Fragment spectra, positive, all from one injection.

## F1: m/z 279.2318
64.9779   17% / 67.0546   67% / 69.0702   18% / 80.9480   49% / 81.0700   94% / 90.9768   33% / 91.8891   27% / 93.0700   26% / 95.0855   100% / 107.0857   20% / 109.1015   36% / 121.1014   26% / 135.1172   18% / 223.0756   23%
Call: Ion formula C18H31O2+; adduct and structure open. Class: Fatty Acyls. May be an in-source fragment. Confidence 1.00. It comes off at 5.4 min.
Assigned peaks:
67.0546 = C5H7+
69.0702 = C5H9+
81.0700 = C6H9+
93.0700 = C7H9+
95.0855 = C7H11+
107.0857 = C8H11+
109.1015 = C8H13+
121.1014 = C9H13+
135.1172 = C10H15+

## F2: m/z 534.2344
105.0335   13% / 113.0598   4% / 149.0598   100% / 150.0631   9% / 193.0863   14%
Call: Ion C27H36NO10+, likely [M+NH4]+ of C27H32O10; structure open. Class: Benzene and substituted derivatives. Confidence 0.97. It comes off at 5.3 min.
Chance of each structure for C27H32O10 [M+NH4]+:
O=C(CCCC(=O)OCCOCCOC(=O)c1ccccc1)OCCOCCOC(=O)c1ccccc1 (in silico) (20%)
other (80%)
Assigned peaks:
105.0335 = C7H5O+
113.0598 = C6H9O2+
149.0598 = C9H9O2+
193.0863 = C11H13O3+

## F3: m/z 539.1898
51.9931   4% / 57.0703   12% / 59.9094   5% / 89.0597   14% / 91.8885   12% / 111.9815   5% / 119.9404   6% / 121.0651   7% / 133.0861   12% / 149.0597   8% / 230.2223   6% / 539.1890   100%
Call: Ion C27H32NaO10+, likely [M+Na]+ of C27H32O10; structure open. Class: Benzene and substituted derivatives. Another ion of the same compound would help confirm this. Confidence 0.90. It comes off at 5.3 min.
Assigned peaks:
57.0703 = C4H9+
89.0597 = C4H9O2+
121.0651 = C8H9O+
133.0861 = C6H13O3+
149.0597 = C9H9O2+
539.1890 = C27H32NaO10+ (precursor)

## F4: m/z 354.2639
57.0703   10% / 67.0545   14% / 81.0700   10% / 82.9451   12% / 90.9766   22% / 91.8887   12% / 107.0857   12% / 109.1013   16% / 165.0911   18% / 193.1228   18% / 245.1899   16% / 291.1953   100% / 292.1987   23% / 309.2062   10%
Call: Ion C20H36NO4+, likely [M+NH4]+ of C20H32O4; structure open. Class: Fatty Acyls. Confidence 0.93. It comes off at 5.3 min.
Chance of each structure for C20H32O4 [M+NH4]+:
CCCCCc1ccc(C(=O)CCCCCCCC(=O)OCC)o1 (in silico) (11%)
other (89%)
Assigned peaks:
57.0703 = C4H9+
67.0545 = C5H7+
81.0700 = C6H9+
107.0857 = C8H11+
109.1013 = C8H13+
165.0911 = C10H13O2+
193.1228 = C12H17O2+
245.1899 = C17H25O+
291.1953 = C18H27O3+ (loss of C2H9NO)
309.2062 = C18H29O4+ (loss of C2H7N)

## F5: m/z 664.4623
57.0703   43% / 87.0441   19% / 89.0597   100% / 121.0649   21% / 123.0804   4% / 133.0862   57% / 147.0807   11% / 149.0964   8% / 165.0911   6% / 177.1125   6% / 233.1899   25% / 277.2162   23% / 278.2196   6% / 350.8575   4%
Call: Ion C34H66NO11+, likely [M+NH4]+ of C34H62O11; structure open. Confidence 0.96. It comes off at 5.4 min.
Chance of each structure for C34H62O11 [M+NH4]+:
Oxtoxynol-10, CC(C)(C)CC(C)(C)c1ccc(OCCOCCOCCOCCOCCOCCOCCOCCOCCOCCO)cc1 (48%)
CCCCCCCCc1ccc(OCCOCCOCCOCCOCCOCCOCCOCCOCCOCCO)cc1 (10%)
other (42%)
Assigned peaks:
57.0703 = C4H9+
87.0441 = C4H7O2+
89.0597 = C4H9O2+
121.0649 = C8H9O+
123.0804 = C8H11O+
133.0862 = C6H13O3+
147.0807 = C10H11O+
149.0964 = C10H13O+
165.0911 = C10H13O2+
177.1125 = C8H17O4+
233.1899 = C16H25O+
277.2162 = C18H29O2+

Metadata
Organism or sample type: Homo sapiens
Mass spectrometer: Q Exactive
Study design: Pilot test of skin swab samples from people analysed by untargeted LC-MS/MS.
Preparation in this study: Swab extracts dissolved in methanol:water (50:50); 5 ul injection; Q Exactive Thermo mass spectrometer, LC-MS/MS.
Sample metadata: material: skin swab; method: Q Exactive, LC-MS/MS; extract: methanol:water (50:50)
Study: CMI Loreal pilot swab samples test
